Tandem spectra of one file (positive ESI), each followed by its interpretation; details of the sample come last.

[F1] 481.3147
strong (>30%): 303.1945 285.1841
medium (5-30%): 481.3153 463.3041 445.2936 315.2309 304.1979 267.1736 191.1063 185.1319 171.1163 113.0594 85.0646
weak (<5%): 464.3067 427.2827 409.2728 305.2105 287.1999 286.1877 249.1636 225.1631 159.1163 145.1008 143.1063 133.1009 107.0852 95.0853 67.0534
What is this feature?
Likely formula C27H44O7 ([M+H]+, ion C27H45O7+). Retention 273 s.
Peak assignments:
85.0646 C5H9O+
113.0594 C6H9O2+
171.1163 C13H15+
185.1319 C14H17+
191.1063 C12H15O2+
225.1631 C17H21+
303.1945 C19H27O3+
305.2105 C19H29O3+
315.2309 C21H31O2+
445.2936 C27H41O5+
463.3041 C27H43O6+
481.3153 C27H45O7+ precursor

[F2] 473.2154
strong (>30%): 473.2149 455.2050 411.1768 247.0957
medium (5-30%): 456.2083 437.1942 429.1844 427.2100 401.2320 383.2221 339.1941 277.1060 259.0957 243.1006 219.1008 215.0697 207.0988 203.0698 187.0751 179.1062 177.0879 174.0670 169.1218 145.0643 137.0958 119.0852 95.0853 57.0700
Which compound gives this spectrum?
The ion is C26H33O8+. Retention 275 s.
Peak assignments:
57.0700 C4H9+
95.0853 C7H11+
119.0852 C9H11+
137.0958 C9H13O+
145.0643 C10H9O+
169.1218 C10H17O2+
174.0670 C11H10O2+•
179.1062 C11H15O2+
187.0751 C12H11O2+
203.0698 C12H11O3+
215.0697 C13H11O3+
219.1008 C13H15O3+
243.1006 C15H15O3+
247.0957 C14H15O4+
259.0957 C15H15O4+
277.1060 C15H17O5+
339.1941 C22H27O3+
401.2320 C24H33O5+
427.2100 C25H31O6+
437.1942 C26H29O6+
455.2050 C26H31O7+
473.2149 C26H33O8+ precursor

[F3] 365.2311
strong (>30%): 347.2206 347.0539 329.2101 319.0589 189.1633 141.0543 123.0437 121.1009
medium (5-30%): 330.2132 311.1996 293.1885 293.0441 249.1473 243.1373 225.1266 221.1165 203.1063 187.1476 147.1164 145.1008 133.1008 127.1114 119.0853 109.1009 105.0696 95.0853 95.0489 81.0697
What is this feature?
The ion is C21H33O5+. Retention 270 s.
Peak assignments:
81.0697 C6H9+
95.0489 C6H7O+
95.0853 C7H11+
105.0696 C8H9+
109.1009 C8H13+
119.0853 C9H11+
121.1009 C9H13+
123.0437 C7H7O2+
127.1114 C8H15O+
133.1008 C10H13+
141.0543 C7H9O3+
145.1008 C11H13+
147.1164 C11H15+
187.1476 C14H19+
189.1633 C14H21+
203.1063 C13H15O2+
221.1165 C13H17O3+
249.1473 C15H21O3+
293.1885 C21H25O+
311.1996 C21H27O2+
329.2101 C21H29O3+
347.2206 C21H31O4+

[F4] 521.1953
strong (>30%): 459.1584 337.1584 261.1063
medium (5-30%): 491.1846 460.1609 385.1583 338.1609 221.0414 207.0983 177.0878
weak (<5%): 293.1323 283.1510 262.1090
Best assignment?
No confident match or formula. Retention 270 s.

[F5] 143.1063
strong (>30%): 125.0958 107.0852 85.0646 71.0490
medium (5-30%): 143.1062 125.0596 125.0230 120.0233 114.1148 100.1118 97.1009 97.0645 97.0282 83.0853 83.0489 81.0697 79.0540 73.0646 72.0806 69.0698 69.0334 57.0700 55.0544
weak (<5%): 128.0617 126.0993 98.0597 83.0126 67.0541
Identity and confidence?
Likely formula C8H14O2 ([M+H]+, ion C8H15O2+). Retention 268 s.
Peak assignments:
55.0544 C4H7+
57.0700 C4H9+
67.0541 C5H7+
69.0334 C4H5O+
69.0698 C5H9+
71.0490 C4H7O+
73.0646 C4H9O+
79.0540 C6H7+
81.0697 C6H9+
83.0489 C5H7O+
83.0853 C6H11+
85.0646 C5H9O+
97.0645 C6H9O+
97.1009 C7H13+
107.0852 C8H11+
125.0958 C8H13O+
143.1062 C8H15O2+ precursor

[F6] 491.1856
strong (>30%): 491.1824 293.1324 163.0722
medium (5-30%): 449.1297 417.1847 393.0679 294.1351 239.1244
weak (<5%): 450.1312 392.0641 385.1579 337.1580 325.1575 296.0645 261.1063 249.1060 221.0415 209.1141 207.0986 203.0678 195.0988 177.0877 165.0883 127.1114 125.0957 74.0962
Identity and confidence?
Unassigned. Retention 276 s.

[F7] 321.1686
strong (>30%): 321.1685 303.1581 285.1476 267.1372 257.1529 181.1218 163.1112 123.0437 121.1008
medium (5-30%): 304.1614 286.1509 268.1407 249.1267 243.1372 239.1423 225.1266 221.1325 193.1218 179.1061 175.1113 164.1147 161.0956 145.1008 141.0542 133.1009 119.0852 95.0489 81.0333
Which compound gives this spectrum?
Likely formula C18H24O5 ([M+H]+, ion C18H25O5+). Retention 270 s.
Ranked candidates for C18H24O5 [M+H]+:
CC12CCC3C(CCC4(O)C(O)C(=O)C=CC34O)C1CCC2=O: 0.04
Tricycloalternarene L, CC(CCC(=O)O)C1=CCC2(C)OC3=C(CC12)C(=O)CCC3O: 0.03
Tricycloalternarene a, CC(CCC(=O)O)C1=CCC2(C)OC3=C(CC12)C(=O)C(O)CC3: 0.03
other: 0.90
Peak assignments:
81.0333 C5H5O+
95.0489 C6H7O+
119.0852 C9H11+
121.1008 C9H13+
123.0437 C7H7O2+
133.1009 C10H13+
141.0542 C7H9O3+
145.1008 C11H13+
161.0956 C11H13O+
163.1112 C11H15O+
175.1113 C12H15O+
179.1061 C11H15O2+
181.1218 C11H17O2+
193.1218 C12H17O2+
221.1325 C17H17+
225.1266 C16H17O+
239.1423 C17H19O+
243.1372 C16H19O2+
249.1267 C18H17O+
257.1529 C17H21O2+
267.1372 C18H19O2+
285.1476 C18H21O3+
303.1581 C18H23O4+
321.1685 C18H25O5+ precursor

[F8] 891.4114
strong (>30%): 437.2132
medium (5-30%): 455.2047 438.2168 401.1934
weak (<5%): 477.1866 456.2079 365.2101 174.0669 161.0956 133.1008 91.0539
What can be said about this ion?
Unassigned. Retention 277 s.

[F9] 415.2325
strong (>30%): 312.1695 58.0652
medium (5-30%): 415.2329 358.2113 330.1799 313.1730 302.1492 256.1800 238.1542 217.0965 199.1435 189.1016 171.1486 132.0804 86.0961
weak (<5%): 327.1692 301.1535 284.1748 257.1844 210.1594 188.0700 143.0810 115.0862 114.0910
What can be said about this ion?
Tentoxin, C22H30N4O4, [M+H]+, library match (level 2). SMILES CC(C)CC1NC(=O)C(C)N(C)C(=O)CNC(=O)C(=Cc2ccccc2)N(C)C1=O Isomers are not excluded. Class: Organic acids and derivatives / Carboxylic acids and derivatives. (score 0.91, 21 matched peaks). Retention 273 s.
Peak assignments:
58.0652 C3H8N+
86.0961 C5H12N+
114.0910 C6H12NO+
115.0862 C5H11N2O+
132.0804 C9H10N+
143.0810 C6H11N2O2+
171.1486 C9H19N2O+
188.0700 C11H10NO2+
189.1016 C11H13N2O+
199.1435 C10H19N2O2+
210.1594 C11H20N3O+
217.0965 C12H13N2O2+
238.1542 C12H20N3O2+
256.1800 C16H22N3+
284.1748 C17H22N3O+
301.1535 C17H21N2O3+
302.1492 C16H20N3O3+
312.1695 C18H22N3O2+
327.1692 C19H23N2O3+
330.1799 C18H24N3O3+
358.2113 C20H28N3O3+
415.2329 C22H31N4O4+ precursor

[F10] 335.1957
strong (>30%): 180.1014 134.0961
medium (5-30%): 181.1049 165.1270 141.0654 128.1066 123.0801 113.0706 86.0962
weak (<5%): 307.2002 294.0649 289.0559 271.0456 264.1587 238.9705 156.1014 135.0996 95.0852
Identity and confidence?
Likely formula C18H26N2O4 ([M+H]+, ion C18H27N2O4+). Retention 265 s.
Ranked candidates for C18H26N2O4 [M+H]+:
Simplicilliumtide H, CCC(C)C(NC(C)=O)C(=O)N(C)C(Cc1ccccc1)C(=O)O: 0.24
CC(=O)NC(CC(C)C)C(=O)N(C)C(Cc1ccccc1)C(=O)O (in silico): 0.06
other: 0.70
Peak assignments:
86.0962 C5H12N+
113.0706 C5H9N2O+
123.0801 C8H11O+
128.1066 C7H14NO+
134.0961 C9H12N+
141.0654 C6H9N2O2+
165.1270 C11H17O+
180.1014 C10H14NO2+

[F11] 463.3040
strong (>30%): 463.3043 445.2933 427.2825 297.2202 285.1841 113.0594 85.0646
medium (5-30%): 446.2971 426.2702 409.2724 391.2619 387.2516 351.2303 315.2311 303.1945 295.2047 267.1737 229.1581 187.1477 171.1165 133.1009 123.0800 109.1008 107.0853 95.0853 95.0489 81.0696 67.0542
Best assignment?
The ion is C27H43O6+. Class: Steroids and steroid derivatives. Retention 270 s.
Peak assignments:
67.0542 C5H7+
81.0696 C6H9+
85.0646 C5H9O+
95.0489 C6H7O+
95.0853 C7H11+
107.0853 C8H11+
109.1008 C8H13+
113.0594 C6H9O2+
123.0800 C8H11O+
133.1009 C10H13+
171.1165 C13H15+
187.1477 C14H19+
229.1581 C16H21O+
285.1841 C19H25O2+
297.2202 C21H29O+
303.1945 C19H27O3+
315.2311 C21H31O2+
351.2303 C24H31O2+
387.2516 C24H35O4+
391.2619 C27H35O2+
409.2724 C27H37O3+
427.2825 C27H39O4+
445.2933 C27H41O5+
463.3043 C27H43O6+ precursor

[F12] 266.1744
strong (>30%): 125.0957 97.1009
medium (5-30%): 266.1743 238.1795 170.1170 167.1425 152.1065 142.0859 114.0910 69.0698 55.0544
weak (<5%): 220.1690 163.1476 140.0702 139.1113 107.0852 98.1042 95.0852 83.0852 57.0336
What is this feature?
The ion is C15H24NO3+. Retention 271 s.
Peak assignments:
55.0544 C4H7+
69.0698 C5H9+
97.1009 C7H13+
114.0910 C6H12NO+
125.0957 C8H13O+
142.0859 C7H12NO2+
152.1065 C9H14NO+
167.1425 C11H19O+
170.1170 C9H16NO2+
238.1795 C14H24NO2+
266.1743 C15H24NO3+ precursor

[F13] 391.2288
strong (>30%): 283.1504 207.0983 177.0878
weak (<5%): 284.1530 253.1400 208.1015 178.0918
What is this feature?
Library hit: Hexa(methoxymethyl)melamine; C15H30N6O6; [M+H]+; N(COC)(COC)c1nc(N(COC)COC)nc(N(COC)COC)n1. Belongs to Organic nitrogen compounds / Organonitrogen compounds. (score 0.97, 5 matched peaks). Retention 262 s.
Peak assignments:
177.0878 C7H9N6+
207.0983 C8H11N6O+

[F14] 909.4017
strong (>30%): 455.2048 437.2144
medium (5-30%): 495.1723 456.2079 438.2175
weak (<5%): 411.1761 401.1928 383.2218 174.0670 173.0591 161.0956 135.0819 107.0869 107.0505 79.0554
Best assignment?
No annotation. Retention 274 s.

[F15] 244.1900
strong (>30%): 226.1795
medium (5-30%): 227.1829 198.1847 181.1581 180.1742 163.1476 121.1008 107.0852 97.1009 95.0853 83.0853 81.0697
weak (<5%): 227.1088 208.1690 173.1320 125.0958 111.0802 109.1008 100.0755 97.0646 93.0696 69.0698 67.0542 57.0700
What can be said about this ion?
Likely formula C13H25NO3 ([M+H]+, ion C13H26NO3+). Retention 273 s.
Ranked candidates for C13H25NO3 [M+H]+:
13-amino-13-oxotridecanoic acid, NC(=O)CCCCCCCCCCCC(=O)O (in silico): 0.21
other: 0.79
Peak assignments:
81.0697 C6H9+
83.0853 C6H11+
95.0853 C7H11+
97.1009 C7H13+
107.0852 C8H11+
121.1008 C9H13+
163.1476 C12H19+
173.1320 C13H17+
180.1742 C12H22N+
181.1581 C12H21O+
198.1847 C12H24NO+
226.1795 C13H24NO2+

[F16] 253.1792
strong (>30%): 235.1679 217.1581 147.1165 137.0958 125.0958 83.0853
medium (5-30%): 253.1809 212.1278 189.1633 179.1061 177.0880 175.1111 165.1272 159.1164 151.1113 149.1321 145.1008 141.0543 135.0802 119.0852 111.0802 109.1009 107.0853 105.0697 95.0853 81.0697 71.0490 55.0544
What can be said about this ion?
The ion is C15H25O3+. Retention 267 s.
Peak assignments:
55.0544 C4H7+
71.0490 C4H7O+
81.0697 C6H9+
83.0853 C6H11+
95.0853 C7H11+
105.0697 C8H9+
107.0853 C8H11+
109.1009 C8H13+
111.0802 C7H11O+
119.0852 C9H11+
125.0958 C8H13O+
135.0802 C9H11O+
137.0958 C9H13O+
141.0543 C7H9O3+
147.1165 C11H15+
149.1321 C11H17+
151.1113 C10H15O+
159.1164 C12H15+
165.1272 C11H17O+
175.1111 C12H15O+
179.1061 C11H15O2+
189.1633 C14H21+
217.1581 C15H21O+
235.1679 C15H23O2+
253.1809 C15H25O3+ precursor

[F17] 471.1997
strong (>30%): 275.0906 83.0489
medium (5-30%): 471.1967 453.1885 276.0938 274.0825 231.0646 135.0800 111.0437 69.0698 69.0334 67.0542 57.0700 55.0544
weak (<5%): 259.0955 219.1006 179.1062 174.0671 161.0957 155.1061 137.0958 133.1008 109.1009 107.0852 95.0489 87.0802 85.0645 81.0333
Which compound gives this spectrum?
The ion is C26H31O8+. Retention 264 s.
Peak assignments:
55.0544 C4H7+
57.0700 C4H9+
67.0542 C5H7+
69.0334 C4H5O+
69.0698 C5H9+
81.0333 C5H5O+
83.0489 C5H7O+
85.0645 C5H9O+
87.0802 C5H11O+
111.0437 C6H7O2+
135.0800 C9H11O+
155.1061 C9H15O2+
219.1006 C13H15O3+
231.0646 C13H11O4+
275.0906 C15H15O5+
453.1885 C26H29O7+
471.1967 C26H31O8+ precursor

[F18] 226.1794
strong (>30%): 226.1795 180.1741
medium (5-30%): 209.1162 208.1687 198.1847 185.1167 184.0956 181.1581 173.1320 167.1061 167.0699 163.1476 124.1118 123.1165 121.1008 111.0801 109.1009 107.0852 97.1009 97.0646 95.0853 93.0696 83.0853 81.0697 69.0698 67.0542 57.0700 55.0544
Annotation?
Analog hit: FA 13:1;O2 | [M+H-H2O]+ | delta -0.9840 | +HN -O. That gives C13H24NO2+. Treat the relationship as a lead only. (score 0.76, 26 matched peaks) Possibly an in-source product of F15. Retention 273 s.
Peak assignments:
55.0544 C4H7+
57.0700 C4H9+
67.0542 C5H7+
69.0698 C5H9+
81.0697 C6H9+
83.0853 C6H11+
93.0696 C7H9+
95.0853 C7H11+
97.0646 C6H9O+
97.1009 C7H13+
107.0852 C8H11+
109.1009 C8H13+
111.0801 C7H11O+
121.1008 C9H13+
123.1165 C9H15+
124.1118 C8H14N+
163.1476 C12H19+
180.1741 C12H22N+
181.1581 C12H21O+
226.1795 C13H24NO2+ precursor

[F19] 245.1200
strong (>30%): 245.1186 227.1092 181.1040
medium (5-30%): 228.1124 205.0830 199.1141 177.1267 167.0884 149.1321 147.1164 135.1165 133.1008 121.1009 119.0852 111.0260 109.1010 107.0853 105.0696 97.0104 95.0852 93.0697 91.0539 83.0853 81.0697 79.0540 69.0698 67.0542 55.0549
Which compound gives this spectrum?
The ion is C12H21O3S+. Retention 270 s.
Peak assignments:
55.0549 C4H7+
67.0542 C5H7+
69.0698 C5H9+
79.0540 C6H7+
81.0697 C6H9+
83.0853 C6H11+
91.0539 C7H7+
93.0697 C7H9+
95.0852 C7H11+
97.0104 C5H5S+
105.0696 C8H9+
107.0853 C8H11+
109.1010 C8H13+
111.0260 C6H7S+
119.0852 C9H11+
121.1009 C9H13+
133.1008 C10H13+
135.1165 C10H15+
147.1164 C11H15+
149.1321 C11H17+
167.0884 C10H15S+
177.1267 C12H17O+
181.1040 C11H17S+
199.1141 C11H19OS+
227.1092 C12H19O2S+
245.1186 C12H21O3S+ precursor

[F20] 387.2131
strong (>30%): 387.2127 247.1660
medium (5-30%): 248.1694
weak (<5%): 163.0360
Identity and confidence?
Likely formula C21H32O5 ([M+Na]+, ion C21H32NaO5+). Retention 269 s.
Ranked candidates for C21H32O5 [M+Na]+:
Talarolutin B, CC1CC(=O)C2=C(O1)OC1(C)CCC3C(C)(C)C(O)CC(O)C3(C)C1C2: 0.22
Tricycloalternarene 6a, CC(CCC(O)C(C)(C)O)C1=CCC2(C)OC3=C(CC12)C(=O)CCC3O: 0.11
Tricycloalternarene E, CC(CO)CCCC(C)C1=CCC2(C)OC3=C(CC12O)C(=O)C(O)CC3: 0.11
Tricycloalternarene 6b, CC(CCC(O)C(C)(C)O)C1=CCC2(C)OC3=C(CC12)C(=O)C(O)CC3: 0.08
other: 0.48
Peak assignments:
163.0360 C7H8NaO3+
247.1660 C14H24NaO2+
387.2127 C21H32NaO5+ precursor

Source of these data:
Sample origin: Alternaria
Instrument: Q Exactive
Study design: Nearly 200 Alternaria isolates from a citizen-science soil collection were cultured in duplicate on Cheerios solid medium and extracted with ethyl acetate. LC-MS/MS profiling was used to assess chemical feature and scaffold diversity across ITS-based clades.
Extract: ethyl acetate
Material: fungal culture extract
Method: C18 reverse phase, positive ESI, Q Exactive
Time: 3 weeks
Title: Chemical and Genetic Fungal Diversity
Accession: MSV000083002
